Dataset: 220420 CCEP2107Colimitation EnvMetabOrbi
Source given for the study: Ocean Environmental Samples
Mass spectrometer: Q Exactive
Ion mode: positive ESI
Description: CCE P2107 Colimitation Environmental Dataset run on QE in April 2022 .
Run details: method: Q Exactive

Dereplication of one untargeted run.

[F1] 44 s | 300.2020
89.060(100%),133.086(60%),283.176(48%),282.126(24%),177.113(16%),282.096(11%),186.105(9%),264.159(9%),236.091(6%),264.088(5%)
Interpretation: The ion is C12H30NO7+. This ion alone may not settle the call.
Peak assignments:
- 89.060 C4H9O2+
- 133.086 C6H13O3+ (loss of C6H17NO4)
- 283.176 C12H27O7+ (loss of NH3)

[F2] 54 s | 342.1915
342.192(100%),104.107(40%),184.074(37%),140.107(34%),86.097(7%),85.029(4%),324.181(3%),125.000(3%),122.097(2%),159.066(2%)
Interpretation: Formula only (level 4): ion C17H28NO6+; adduct uncertain.
Peak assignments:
- 85.029 C4H5O2+
- 86.097 C5H12N+
- 104.107 C5H14NO+
- 122.097 C8H12N+
- 140.107 C8H14NO+
- 159.066 C7H11O4+ (loss of C10H17NO2)
- 184.074 C9H12O4+•
- 324.181 C17H26NO5+ (loss of H2O)
- 342.192 precursor

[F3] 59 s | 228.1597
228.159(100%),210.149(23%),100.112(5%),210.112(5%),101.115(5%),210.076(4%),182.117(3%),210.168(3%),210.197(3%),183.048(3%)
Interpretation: The ion is C12H22NO3+.
Peak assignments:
- 100.112 C6H14N+ (loss of C6H8O3)
- 182.117 C10H16NO2+ (loss of C2H6O)
- 210.149 C12H20NO2+ (loss of H2O)
- 228.159 precursor

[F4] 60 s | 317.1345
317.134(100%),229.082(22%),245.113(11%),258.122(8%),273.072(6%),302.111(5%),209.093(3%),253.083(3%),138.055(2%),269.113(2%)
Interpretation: C13H21N2O7+; most likely C13H20N2O7 as [M+H]+. No structure assigned. Likely class: Carboxylic acids and derivatives.
Peak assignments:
- 138.055 C7H8NO2+ (loss of C6H13NO5)
- 229.082 C9H13N2O5+ (loss of C4H8O2)
- 245.113 C10H17N2O5+ (loss of C3H4O2)
- 253.083 C11H13N2O5+ (loss of C2H8O2)
- 258.122 C11H18N2O5+•
- 269.113 C12H17N2O5+ (loss of CH4O2)
- 273.072 C10H13N2O7+ (loss of C3H8)
- 302.111 C12H18N2O7+•
- 317.134 precursor
Possible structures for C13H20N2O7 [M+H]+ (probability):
- COC1=C(NCC(=O)O)CC(O)(CO)CC1=NC=C(O)CO (in silico) (6%)
- COC1=C(NCC(=O)O)CC(O)(CO)CC1=NC(C)C(=O)O (in silico) (5%)
- something else (89%)

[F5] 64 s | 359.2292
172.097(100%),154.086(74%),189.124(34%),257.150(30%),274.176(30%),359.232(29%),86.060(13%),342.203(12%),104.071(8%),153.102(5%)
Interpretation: C16H31N4O5+; most likely C16H30N4O5 as [M+H]+. No structure assigned. Likely class: Carboxylic acids and derivatives.
Peak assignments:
- 86.060 C4H8NO+
- 104.071 C4H10NO2+
- 153.102 C8H13N2O+
- 154.086 C8H12NO2+
- 172.097 C8H14NO3+ (loss of C8H17N3O2)
- 189.124 C8H17N2O3+ (loss of C8H14N2O2)
- 257.150 C12H21N2O4+ (loss of C4H10N2O)
- 274.176 C12H24N3O4+ (loss of C4H7NO)
- 342.203 C16H28N3O5+ (loss of NH3)
- 359.232 precursor
Possible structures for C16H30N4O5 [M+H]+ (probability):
- NCCCC(=O)NCCCC(=O)NCCCC(=O)NCCCC(=O)O (47%)
- something else (53%)

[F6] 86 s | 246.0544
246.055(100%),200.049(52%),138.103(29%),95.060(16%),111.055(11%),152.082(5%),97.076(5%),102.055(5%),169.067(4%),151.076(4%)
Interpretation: Ion formula probably C8H12N3O4S+.
Peak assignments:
- 95.060 C5H7N2+ (loss of C3H5NO4S)
- 97.076 C5H9N2+ (loss of C3H3NO4S)
- 102.055 C4H8NO2+ (loss of C4H4N2O2S)
- 111.055 C5H7N2O+ (loss of C3H5NO3S)
- 138.103 C7H12N3+ (loss of CO4S)
- 152.082 C7H10N3O+ (loss of CH2O3S)
- 200.049 C7H10N3O2S+ (loss of CH2O2)
- 246.055 precursor

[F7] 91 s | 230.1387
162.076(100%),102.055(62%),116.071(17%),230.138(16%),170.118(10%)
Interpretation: C11H20NO4+; most likely C11H19NO4 as [M+H]+. No structure assigned.
Peak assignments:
- 102.055 C4H8NO2+ (loss of C7H12O2)
- 116.071 C5H10NO2+ (loss of C6H10O2)
- 162.076 C6H12NO4+ (loss of C5H8)
- 170.118 C9H16NO2+ (loss of C2H4O2)
- 230.138 precursor

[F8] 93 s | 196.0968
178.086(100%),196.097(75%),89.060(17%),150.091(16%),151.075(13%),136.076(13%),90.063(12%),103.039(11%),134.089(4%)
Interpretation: The ion is C10H14NO3+.
Peak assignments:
- 89.060 C4H9O2+ (loss of C6H5NO)
- 103.039 C4H7O3+ (loss of C6H7N)
- 136.076 C8H10NO+ (loss of C2H4O2)
- 150.091 C9H12NO+ (loss of CH2O2)
- 151.075 C9H11O2+ (loss of CH3NO)
- 178.086 C10H12NO2+ (loss of H2O)
- 196.097 precursor

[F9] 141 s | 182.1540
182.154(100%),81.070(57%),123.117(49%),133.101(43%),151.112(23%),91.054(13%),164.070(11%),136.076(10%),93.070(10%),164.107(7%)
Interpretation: The ion is C11H20NO+. Possibly formed in the source.
Peak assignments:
- 81.070 C6H9+ (loss of C5H11NO)
- 91.054 C7H7+ (loss of C4H13NO)
- 93.070 C7H9+ (loss of C4H11NO)
- 123.117 C9H15+ (loss of C2H5NO)
- 133.101 C10H13+ (loss of CH7NO)
- 151.112 C10H15O+ (loss of CH5N)
- 182.154 precursor

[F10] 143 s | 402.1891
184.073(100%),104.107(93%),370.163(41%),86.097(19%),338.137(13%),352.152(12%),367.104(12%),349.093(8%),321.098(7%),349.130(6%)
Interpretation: C15H33NO9P+; most likely C15H32NO9P as [M+H]+. No structure assigned.
Peak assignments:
- 86.097 C5H12N+
- 104.107 C5H14NO+
- 184.073 C5H15NO4P+
- 338.137 C13H25NO7P+ (loss of C2H8O2)
- 352.152 C14H27NO7P+ (loss of CH6O2)
- 370.163 C14H29NO8P+ (loss of CH4O)

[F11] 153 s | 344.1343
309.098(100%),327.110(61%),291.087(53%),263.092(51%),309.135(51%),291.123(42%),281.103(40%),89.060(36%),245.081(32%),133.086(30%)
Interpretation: The ion is C15H22NO8+.
Peak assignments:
- 89.060 C4H9O2+
- 133.086 C6H13O3+
- 245.081 C14H13O4+ (loss of CH9NO4)
- 263.092 C14H15O5+ (loss of CH7NO3)
- 281.103 C14H17O6+ (loss of CH5NO2)
- 291.087 C15H15O6+ (loss of 2 H2O + NH3)
- 309.098 C15H17O7+ (loss of H2O + NH3)

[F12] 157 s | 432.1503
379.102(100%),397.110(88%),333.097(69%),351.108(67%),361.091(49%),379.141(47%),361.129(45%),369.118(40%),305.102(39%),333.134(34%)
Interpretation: C18H26NO11+; most likely C18H22O11 as [M+NH4]+. No structure assigned.
Peak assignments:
- 305.102 C16H17O6+ (loss of C2H9NO5)
- 333.097 C17H17O7+ (loss of CH9NO4)
- 351.108 C17H19O8+ (loss of CH7NO3)
- 361.091 C18H17O8+ (loss of H9NO3)
- 369.118 C17H21O9+ (loss of CH5NO2)
- 379.102 C18H19O9+ (loss of 2 H2O + NH3)

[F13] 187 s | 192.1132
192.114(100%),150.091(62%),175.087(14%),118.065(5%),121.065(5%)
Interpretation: C10H14N3O+; most likely C10H13N3O as [M+H]+. No structure assigned.
Peak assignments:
- 118.065 C8H8N+ (loss of C2H6N2O)
- 121.065 C8H9O+ (loss of C2H5N3)
- 150.091 C9H12NO+ (loss of CH2N2)
- 175.087 C10H11N2O+ (loss of NH3)
- 192.114 precursor
Possible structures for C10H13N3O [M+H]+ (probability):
- 5-(4-methoxyphenyl)-4,5-dihydro-1H-imidazol-2-amine, COc1ccc(C2CN=C(N)N2)cc1 (23%)
- 5-(3-methoxyphenyl)-4,5-dihydro-1H-imidazol-2-amine, COc1cccc(C2CN=C(N)N2)c1 (3%)
- something else (74%)

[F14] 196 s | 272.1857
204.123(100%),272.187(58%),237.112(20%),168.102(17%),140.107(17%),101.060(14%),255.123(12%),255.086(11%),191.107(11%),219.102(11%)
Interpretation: The ion is C14H26NO4+.
Peak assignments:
- 101.060 C5H9O2+ (loss of C9H17NO2)
- 140.107 C8H14NO+ (loss of C6H12O3)
- 168.102 C9H14NO2+ (loss of C5H12O2)
- 191.107 C12H15O2+ (loss of C2H11NO2)
- 204.123 C9H18NO4+ (loss of C5H8)
- 272.187 precursor

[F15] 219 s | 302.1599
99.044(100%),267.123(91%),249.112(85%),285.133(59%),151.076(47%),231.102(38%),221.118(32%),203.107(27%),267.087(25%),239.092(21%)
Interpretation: C14H24NO6+; most likely C14H20O6 as [M+NH4]+. No structure assigned.
Peak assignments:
- 99.044 C5H7O2+
- 151.076 C9H11O2+ (loss of C5H13NO4)
- 203.107 C13H15O2+ (loss of CH9NO4)
- 221.118 C13H17O3+ (loss of CH7NO3)
- 231.102 C14H15O3+ (loss of H9NO3)
- 239.092 C12H15O5+ (loss of C2H9NO)
- 249.112 C14H17O4+ (loss of 2 H2O + NH3)
- 267.123 C14H19O5+ (loss of H2O + NH3)
- 285.133 C14H21O6+ (loss of NH3)

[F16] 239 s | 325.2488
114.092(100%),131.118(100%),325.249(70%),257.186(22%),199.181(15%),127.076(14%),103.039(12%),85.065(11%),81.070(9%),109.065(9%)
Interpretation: The ion is C18H33N2O3+.
Peak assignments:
- 81.070 C6H9+
- 85.065 C5H9O+
- 103.039 C4H7O3+
- 109.065 C7H9O+
- 114.092 C6H12NO+
- 127.076 C7H11O2+ (loss of C11H22N2O)
- 131.118 C6H15N2O+ (loss of C12H18O2)
- 199.181 C11H23N2O+ (loss of C7H10O2)
- 257.186 C13H25N2O3+ (loss of C5H8)
- 325.249 precursor

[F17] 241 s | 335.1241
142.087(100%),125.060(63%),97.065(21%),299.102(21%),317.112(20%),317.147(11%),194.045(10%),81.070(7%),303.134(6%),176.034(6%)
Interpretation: Best formula C16H18N2O6 as [M+H]+; not identified further.
Peak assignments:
- 81.070 C6H9+
- 97.065 C6H9O+
- 125.060 C7H9O2+
- 142.087 C7H12NO2+ (loss of C9H7NO4)
- 176.034 C9H6NO3+ (loss of C7H13NO3)
- 194.045 C9H8NO4+ (loss of C7H11NO2)
- 299.102 C16H15N2O4+ (loss of 2 H2O)

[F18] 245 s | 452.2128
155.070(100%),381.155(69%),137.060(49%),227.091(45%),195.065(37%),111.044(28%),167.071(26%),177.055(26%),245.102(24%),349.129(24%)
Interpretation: C19H34NO11+; most likely C19H30O11 as [M+NH4]+. No structure assigned.
Peak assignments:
- 111.044 C6H7O2+
- 137.060 C8H9O2+
- 155.070 C8H11O3+
- 167.071 C9H11O3+
- 177.055 C10H9O3+
- 195.065 C10H11O4+
- 227.091 C11H15O5+
- 245.102 C11H17O6+
- 349.129 C18H21O7+ (loss of CH13NO4)
- 381.155 C19H25O8+ (loss of H9NO3)

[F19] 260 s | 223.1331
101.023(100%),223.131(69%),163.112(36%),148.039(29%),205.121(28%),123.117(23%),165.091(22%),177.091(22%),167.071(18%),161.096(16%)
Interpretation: Unknown.

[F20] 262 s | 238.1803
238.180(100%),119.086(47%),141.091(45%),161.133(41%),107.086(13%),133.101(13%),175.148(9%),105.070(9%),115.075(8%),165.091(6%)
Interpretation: The ion is C14H24NO2+.
Peak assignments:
- 105.070 C8H9+ (loss of C6H15NO2)
- 107.086 C8H11+ (loss of C6H13NO2)
- 115.075 C6H11O2+ (loss of C8H13N)
- 119.086 C9H11+ (loss of C5H13NO2)
- 133.101 C10H13+ (loss of C4H11NO2)
- 141.091 C8H13O2+ (loss of C6H11N)
- 161.133 C12H17+ (loss of C2H7NO2)
- 165.091 C10H13O2+ (loss of C4H11N)
- 175.148 C13H19+ (loss of CH5NO2)
- 238.180 precursor

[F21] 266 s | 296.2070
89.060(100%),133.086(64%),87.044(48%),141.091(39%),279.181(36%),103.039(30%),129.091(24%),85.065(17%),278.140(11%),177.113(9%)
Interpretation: C13H30NO6+; most likely C13H26O6 as [M+NH4]+. No structure assigned.
Peak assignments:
- 85.065 C5H9O+
- 87.044 C4H7O2+
- 89.060 C4H9O2+
- 103.039 C4H7O3+ (loss of C9H23NO3)
- 129.091 C7H13O2+ (loss of C6H17NO4)
- 133.086 C6H13O3+ (loss of C7H17NO3)
- 141.091 C8H13O2+ (loss of C5H17NO4)
- 177.113 C8H17O4+ (loss of C5H13NO2)
- 279.181 C13H27O6+ (loss of NH3)
Possible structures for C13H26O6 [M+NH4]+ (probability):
- C=CCOCCOCCOCCOCCOCCO (49%)
- something else (51%)

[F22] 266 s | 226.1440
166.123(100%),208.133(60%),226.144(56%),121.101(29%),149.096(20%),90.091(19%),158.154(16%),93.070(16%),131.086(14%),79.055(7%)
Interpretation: The ion is C12H20NO3+.
Peak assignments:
- 79.055 C6H7+ (loss of C6H13NO3)
- 90.091 C4H12NO+ (loss of C8H8O2)
- 93.070 C7H9+ (loss of C5H11NO3)
- 121.101 C9H13+ (loss of C3H7NO3)
- 131.086 C10H11+ (loss of C2H9NO3)
- 149.096 C10H13O+ (loss of C2H7NO2)
- 166.123 C10H16NO+ (loss of C2H4O2)
- 208.133 C12H18NO2+ (loss of H2O)
- 226.144 precursor

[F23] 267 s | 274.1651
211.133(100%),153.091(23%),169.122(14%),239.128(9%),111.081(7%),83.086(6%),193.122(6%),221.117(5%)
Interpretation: The ion is C13H24NO5+.
Peak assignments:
- 83.086 C6H11+ (loss of C7H13NO5)
- 111.081 C7H11O+ (loss of C6H13NO4)
- 153.091 C9H13O2+ (loss of C4H11NO3)
- 169.122 C10H17O2+ (loss of C3H7NO3)
- 193.122 C12H17O2+ (loss of CH7NO3)
- 211.133 C12H19O3+ (loss of CH5NO2)
- 221.117 C13H17O3+ (loss of 2 H2O + NH3)
- 239.128 C13H19O4+ (loss of H2O + NH3)

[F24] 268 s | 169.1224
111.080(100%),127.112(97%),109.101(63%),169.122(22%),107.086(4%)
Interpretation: The ion is C10H17O2+.
Peak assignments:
- 107.086 C8H11+ (loss of C2H6O2)
- 109.101 C8H13+ (loss of C2H4O2)
- 111.080 C7H11O+ (loss of C3H6O)
- 127.112 C8H15O+ (loss of C2H2O)
- 169.122 precursor

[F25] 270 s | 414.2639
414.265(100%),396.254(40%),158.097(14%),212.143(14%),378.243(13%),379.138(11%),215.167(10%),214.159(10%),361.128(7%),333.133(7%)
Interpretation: Ion formula probably C25H36NO4+.
Peak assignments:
- 158.097 C11H12N+
- 212.143 C15H18N+
- 214.159 C15H20N+
- 215.167 C15H21N+•
- 378.243 C25H32NO2+ (loss of 2 H2O)
- 396.254 C25H34NO3+ (loss of H2O)
- 414.265 precursor

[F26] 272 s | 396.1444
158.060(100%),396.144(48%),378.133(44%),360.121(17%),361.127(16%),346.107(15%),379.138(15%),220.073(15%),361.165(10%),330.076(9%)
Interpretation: C22H22NO6+; most likely C22H21NO6 as [M+H]+. No structure assigned.
Peak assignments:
- 158.060 C10H8NO+
- 220.073 C12H12O4+•
- 330.076 C20H12NO4+ (loss of C2H10O2)
- 346.107 C21H16NO4+ (loss of CH6O2)
- 378.133 C22H20NO5+ (loss of H2O)
- 396.144 precursor

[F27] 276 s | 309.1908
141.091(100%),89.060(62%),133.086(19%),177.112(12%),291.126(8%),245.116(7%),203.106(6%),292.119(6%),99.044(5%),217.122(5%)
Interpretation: C14H29O7+; most likely C14H28O7 as [M+H]+. No structure assigned.
Peak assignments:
- 89.060 C4H9O2+
- 99.044 C5H7O2+
- 133.086 C6H13O3+ (loss of C8H16O4)
- 141.091 C8H13O2+ (loss of C6H16O5)
- 177.112 C8H17O4+ (loss of C6H12O3)

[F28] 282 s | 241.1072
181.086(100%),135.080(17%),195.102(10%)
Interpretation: C12H17O5+; most likely C12H16O5 as [M+H]+. No structure assigned.
Peak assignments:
- 135.080 C9H11O+ (loss of C3H6O4)
- 181.086 C10H13O3+ (loss of C2H4O2)
- 195.102 C11H15O3+ (loss of CH2O2)

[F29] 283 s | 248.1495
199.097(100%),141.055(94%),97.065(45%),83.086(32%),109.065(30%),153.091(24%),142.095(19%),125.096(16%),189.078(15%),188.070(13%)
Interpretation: C11H22NO5+; most likely C11H18O5 as [M+NH4]+. No structure assigned.
Peak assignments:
- 83.086 C6H11+ (loss of C5H11NO5)
- 97.065 C6H9O+ (loss of C5H13NO4)
- 109.065 C7H9O+ (loss of C4H13NO4)
- 125.096 C8H13O+ (loss of C3H9NO4)
- 153.091 C9H13O2+ (loss of C2H9NO3)
- 199.097 C10H15O4+ (loss of CH7NO)

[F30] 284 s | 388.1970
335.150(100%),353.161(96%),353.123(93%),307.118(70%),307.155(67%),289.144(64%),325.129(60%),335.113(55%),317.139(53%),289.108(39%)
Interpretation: C18H30NO8+; most likely C18H26O8 as [M+NH4]+. No structure assigned.
Peak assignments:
- 289.108 C16H17O5+ (loss of C2H13NO3)
- 289.144 C17H21O4+ (loss of CH9NO4)
- 307.118 C16H19O6+ (loss of C2H11NO2)
- 307.155 C17H23O5+ (loss of CH7NO3)
- 317.139 C18H21O5+ (loss of H9NO3)
- 325.129 C16H21O7+ (loss of C2H9NO)
- 335.150 C18H23O6+ (loss of 2 H2O + NH3)
